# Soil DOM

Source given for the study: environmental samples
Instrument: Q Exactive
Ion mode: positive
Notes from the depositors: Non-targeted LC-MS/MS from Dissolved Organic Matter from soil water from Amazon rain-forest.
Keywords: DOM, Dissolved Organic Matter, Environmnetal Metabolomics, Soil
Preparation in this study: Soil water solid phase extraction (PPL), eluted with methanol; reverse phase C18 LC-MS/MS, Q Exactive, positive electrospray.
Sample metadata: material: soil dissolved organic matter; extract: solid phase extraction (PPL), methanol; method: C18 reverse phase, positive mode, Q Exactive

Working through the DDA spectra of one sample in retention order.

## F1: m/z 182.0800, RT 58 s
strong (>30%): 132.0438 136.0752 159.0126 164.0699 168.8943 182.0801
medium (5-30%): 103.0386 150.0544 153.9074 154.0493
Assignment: Likely formula C9H11NO3 ([M+H]+, ion C9H12NO3+).
Annotated peaks: 103.0386 = C4H7O3+ (C5H5N lost); 132.0438 = C8H6NO+ (CH6O2 lost); 136.0752 = C8H10NO+ (CH2O2 lost); 150.0544 = C8H8NO2+ (CH4O lost); 154.0493 = C7H8NO3+ (C2H4 lost); 164.0699 = C9H10NO2+ (H2O lost); 182.0801 = C9H12NO3+ (precursor)

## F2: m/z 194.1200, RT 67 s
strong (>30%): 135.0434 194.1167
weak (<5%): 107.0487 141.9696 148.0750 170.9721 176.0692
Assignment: Unassigned.

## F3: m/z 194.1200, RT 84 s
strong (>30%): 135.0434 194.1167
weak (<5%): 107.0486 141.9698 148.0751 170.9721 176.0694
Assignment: No annotation.

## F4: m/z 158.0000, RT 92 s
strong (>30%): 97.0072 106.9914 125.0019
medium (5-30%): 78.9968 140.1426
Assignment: Not annotated.

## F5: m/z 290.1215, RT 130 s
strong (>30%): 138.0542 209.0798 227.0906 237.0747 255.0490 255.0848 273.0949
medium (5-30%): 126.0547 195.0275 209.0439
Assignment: Tentative composition C12H20NO7+.
Annotated peaks: 195.0275 = C9H7O5+ (C3H13NO2 lost); 209.0439 = C10H9O5+ (C2H11NO2 lost); 209.0798 = C11H13O4+ (CH7NO3 lost); 227.0906 = C11H15O5+ (CH5NO2 lost); 237.0747 = C12H13O5+ (2 H2O + NH3 lost); 255.0848 = C12H15O6+ (H2O + NH3 lost); 273.0949 = C12H17O7+ (NH3 lost)

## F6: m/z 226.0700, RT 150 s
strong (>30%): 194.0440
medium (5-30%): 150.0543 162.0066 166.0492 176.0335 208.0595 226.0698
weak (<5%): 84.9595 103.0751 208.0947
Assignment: Likely formula C10H11NO5 ([M+H]+, ion C10H12NO5+).
Annotated peaks: 150.0543 = C8H8NO2+ (C2H4O3 lost); 166.0492 = C8H8NO3+ (C2H4O2 lost); 176.0335 = C9H6NO3+ (CH6O2 lost); 194.0440 = C9H8NO4+ (CH4O lost); 208.0595 = C10H10NO4+ (H2O lost); 226.0698 = C10H12NO5+ (precursor)

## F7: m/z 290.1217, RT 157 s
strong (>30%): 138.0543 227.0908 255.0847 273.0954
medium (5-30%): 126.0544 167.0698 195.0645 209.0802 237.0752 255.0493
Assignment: Tentative composition C12H20NO7+.
Annotated peaks: 167.0698 = C9H11O3+ (C3H9NO4 lost); 195.0645 = C10H11O4+ (C2H9NO3 lost); 209.0802 = C11H13O4+ (CH7NO3 lost); 227.0908 = C11H15O5+ (CH5NO2 lost); 237.0752 = C12H13O5+ (2 H2O + NH3 lost); 255.0847 = C12H15O6+ (H2O + NH3 lost); 273.0954 = C12H17O7+ (NH3 lost)

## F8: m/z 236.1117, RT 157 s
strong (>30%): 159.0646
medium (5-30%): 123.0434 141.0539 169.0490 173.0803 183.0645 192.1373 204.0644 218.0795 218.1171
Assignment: The ion is C9H18NO6+.
Annotated peaks: 123.0434 = C7H7O2+ (C2H11NO4 lost); 141.0539 = C7H9O3+ (C2H9NO3 lost); 159.0646 = C7H11O4+ (C2H7NO2 lost); 169.0490 = C8H9O4+ (CH9NO2 lost); 173.0803 = C8H13O4+ (CH5NO2 lost); 183.0645 = C9H11O4+ (2 H2O + NH3 lost)
Structure candidates for C9H14O6 [M+NH4]+, most likely first: triacetin, CC(=O)OCC(COC(C)=O)OC(C)=O, p=25%; 3,3-diacetyloxypropyl acetate, CC(=O)OCCC(OC(C)=O)OC(C)=O, p=4%; none of these, p=71%

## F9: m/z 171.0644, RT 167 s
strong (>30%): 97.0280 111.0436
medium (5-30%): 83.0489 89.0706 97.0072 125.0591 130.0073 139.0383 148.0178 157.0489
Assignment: The ion is C8H11O4+.
Annotated peaks: 83.0489 = C5H7O+ (C3H4O3 lost); 97.0280 = C5H5O2+ (C3H6O2 lost); 111.0436 = C6H7O2+ (C2H4O2 lost); 125.0591 = C7H9O2+ (CH2O2 lost); 139.0383 = C7H7O3+ (CH4O lost); 157.0489 = C7H9O4+ (CH2 lost)

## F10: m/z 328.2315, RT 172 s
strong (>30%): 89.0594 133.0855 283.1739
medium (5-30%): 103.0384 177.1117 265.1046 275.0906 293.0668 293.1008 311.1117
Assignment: Likely formula C14H30O7 ([M+NH4]+, ion C14H34NO7+). Likely class: Organooxygen compounds.
Annotated peaks: 89.0594 = C4H9O2+; 103.0384 = C4H7O3+; 133.0855 = C6H13O3+ (C8H21NO4 lost); 177.1117 = C8H17O4+ (C6H17NO3 lost); 283.1739 = C12H27O7+ (C2H7N lost)

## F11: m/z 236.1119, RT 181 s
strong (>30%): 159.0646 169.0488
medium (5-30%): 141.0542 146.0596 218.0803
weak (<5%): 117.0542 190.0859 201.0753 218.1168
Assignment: The ion is C9H18NO6+.
Annotated peaks: 117.0542 = C5H9O3+ (C4H9NO3 lost); 141.0542 = C7H9O3+ (C2H9NO3 lost); 146.0596 = C9H8NO+ (H10O5 lost); 159.0646 = C7H11O4+ (C2H7NO2 lost); 169.0488 = C8H9O4+ (CH9NO2 lost); 201.0753 = C9H13O5+ (H2O + NH3 lost)
Structure candidates for C9H14O6 [M+NH4]+, most likely first: triacetin, CC(=O)OCC(COC(C)=O)OC(C)=O, p=30%; none of these, p=70%

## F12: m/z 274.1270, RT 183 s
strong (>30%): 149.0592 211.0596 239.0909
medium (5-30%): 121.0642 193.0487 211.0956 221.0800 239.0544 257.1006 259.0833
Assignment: Likely formula C12H16O6 ([M+NH4]+, ion C12H20NO6+).
Annotated peaks: 121.0642 = C8H9O+ (C4H11NO5 lost); 149.0592 = C9H9O2+ (C3H11NO4 lost); 193.0487 = C10H9O4+ (C2H11NO2 lost); 211.0596 = C10H11O5+ (C2H9NO lost); 211.0956 = C11H15O4+ (CH5NO2 lost); 221.0800 = C12H13O4+ (2 H2O + NH3 lost); 239.0909 = C12H15O5+ (H2O + NH3 lost); 257.1006 = C12H17O6+ (NH3 lost)

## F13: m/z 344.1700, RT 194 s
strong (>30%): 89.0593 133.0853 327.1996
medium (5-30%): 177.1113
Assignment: Likely formula C16H22O7 ([M+NH4]+, ion C16H26NO7+).
Annotated peaks: 89.0593 = C4H9O2+; 133.0853 = C6H13O3+; 177.1113 = C8H17O4+ (C8H9NO3 lost)

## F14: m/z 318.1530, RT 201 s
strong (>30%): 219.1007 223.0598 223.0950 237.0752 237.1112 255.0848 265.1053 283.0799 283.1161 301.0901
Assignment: Likely formula C14H20O7 ([M+NH4]+, ion C14H24NO7+).
Annotated peaks: 219.1007 = C13H15O3+ (CH9NO4 lost); 223.0598 = C11H11O5+ (C3H13NO2 lost); 223.0950 = C12H15O4+ (C2H9NO3 lost); 237.0752 = C12H13O5+ (C2H11NO2 lost); 237.1112 = C13H17O4+ (CH7NO3 lost); 255.0848 = C12H15O6+ (C2H9NO lost); 265.1053 = C14H17O5+ (2 H2O + NH3 lost); 283.1161 = C14H19O6+ (H2O + NH3 lost)

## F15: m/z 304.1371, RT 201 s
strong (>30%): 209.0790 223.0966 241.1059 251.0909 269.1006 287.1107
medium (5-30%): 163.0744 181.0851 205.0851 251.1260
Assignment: Likely formula C13H18O7 ([M+NH4]+, ion C13H22NO7+).
Annotated peaks: 163.0744 = C10H11O2+ (C3H11NO5 lost); 181.0851 = C10H13O3+ (C3H9NO4 lost); 205.0851 = C12H13O3+ (CH9NO4 lost); 209.0790 = C11H13O4+ (C2H9NO3 lost); 241.1059 = C12H17O5+ (CH5NO2 lost); 251.0909 = C13H15O5+ (2 H2O + NH3 lost); 269.1006 = C13H17O6+ (H2O + NH3 lost); 287.1107 = C13H19O7+ (NH3 lost)

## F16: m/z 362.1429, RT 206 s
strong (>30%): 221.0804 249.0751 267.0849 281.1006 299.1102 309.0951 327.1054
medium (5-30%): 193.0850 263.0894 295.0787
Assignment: Likely formula C15H20O9 ([M+NH4]+, ion C15H24NO9+).
Annotated peaks: 193.0850 = C11H13O3+ (C4H11NO6 lost); 221.0804 = C12H13O4+ (C3H11NO5 lost); 249.0751 = C13H13O5+ (C2H11NO4 lost); 263.0894 = C14H15O5+ (CH9NO4 lost); 267.0849 = C13H15O6+ (C2H9NO3 lost); 281.1006 = C14H17O6+ (CH7NO3 lost); 299.1102 = C14H19O7+ (CH5NO2 lost); 309.0951 = C15H17O7+ (2 H2O + NH3 lost); 327.1054 = C15H19O8+ (H2O + NH3 lost)

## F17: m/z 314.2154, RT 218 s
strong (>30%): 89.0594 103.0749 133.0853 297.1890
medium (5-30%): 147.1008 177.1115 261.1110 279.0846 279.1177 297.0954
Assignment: Likely formula C13H28O7 ([M+NH4]+, ion C13H32NO7+).
Annotated peaks: 89.0594 = C4H9O2+; 103.0749 = C5H11O2+; 133.0853 = C6H13O3+ (C7H19NO4 lost); 147.1008 = C7H15O3+ (C6H17NO4 lost); 297.1890 = C13H29O7+ (NH3 lost)
Structure candidates for C13H28O7 [M+NH4]+, most likely first: hexaethylene glycol monomethyl ether, COCCOCCOCCOCCOCCOCCO, p=46%; none of these, p=54%

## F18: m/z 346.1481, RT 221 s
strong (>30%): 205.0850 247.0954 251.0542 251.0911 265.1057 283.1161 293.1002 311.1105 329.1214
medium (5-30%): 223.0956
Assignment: Likely formula C15H20O8 ([M+NH4]+, ion C15H24NO8+).
Annotated peaks: 205.0850 = C12H13O3+ (C3H11NO5 lost); 223.0956 = C12H15O4+ (C3H9NO4 lost); 247.0954 = C14H15O4+ (CH9NO4 lost); 251.0542 = C12H11O6+ (C3H13NO2 lost); 251.0911 = C13H15O5+ (C2H9NO3 lost); 265.1057 = C14H17O5+ (CH7NO3 lost); 283.1161 = C14H19O6+ (CH5NO2 lost); 293.1002 = C15H17O6+ (2 H2O + NH3 lost); 311.1105 = C15H19O7+ (H2O + NH3 lost); 329.1214 = C15H21O8+ (NH3 lost)

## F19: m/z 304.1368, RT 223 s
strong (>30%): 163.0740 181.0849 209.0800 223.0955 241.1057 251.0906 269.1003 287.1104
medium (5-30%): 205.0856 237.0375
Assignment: Likely formula C13H18O7 ([M+NH4]+, ion C13H22NO7+).
Annotated peaks: 163.0740 = C10H11O2+ (C3H11NO5 lost); 181.0849 = C10H13O3+ (C3H9NO4 lost); 205.0856 = C12H13O3+ (CH9NO4 lost); 209.0800 = C11H13O4+ (C2H9NO3 lost); 223.0955 = C12H15O4+ (CH7NO3 lost); 241.1057 = C12H17O5+ (CH5NO2 lost); 251.0906 = C13H15O5+ (2 H2O + NH3 lost); 269.1003 = C13H17O6+ (H2O + NH3 lost); 287.1104 = C13H19O7+ (NH3 lost)

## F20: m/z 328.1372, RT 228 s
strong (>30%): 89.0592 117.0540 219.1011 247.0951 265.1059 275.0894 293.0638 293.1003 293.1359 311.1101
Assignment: The ion is C15H22NO7+.
Annotated peaks: 89.0592 = C4H9O2+; 117.0540 = C5H9O3+; 219.1011 = C13H15O3+ (C2H7NO4 lost); 247.0951 = C14H15O4+ (CH7NO3 lost); 265.1059 = C14H17O5+ (CH5NO2 lost); 275.0894 = C15H15O5+ (2 H2O + NH3 lost); 293.1003 = C15H17O6+ (H2O + NH3 lost); 311.1101 = C15H19O7+ (NH3 lost)
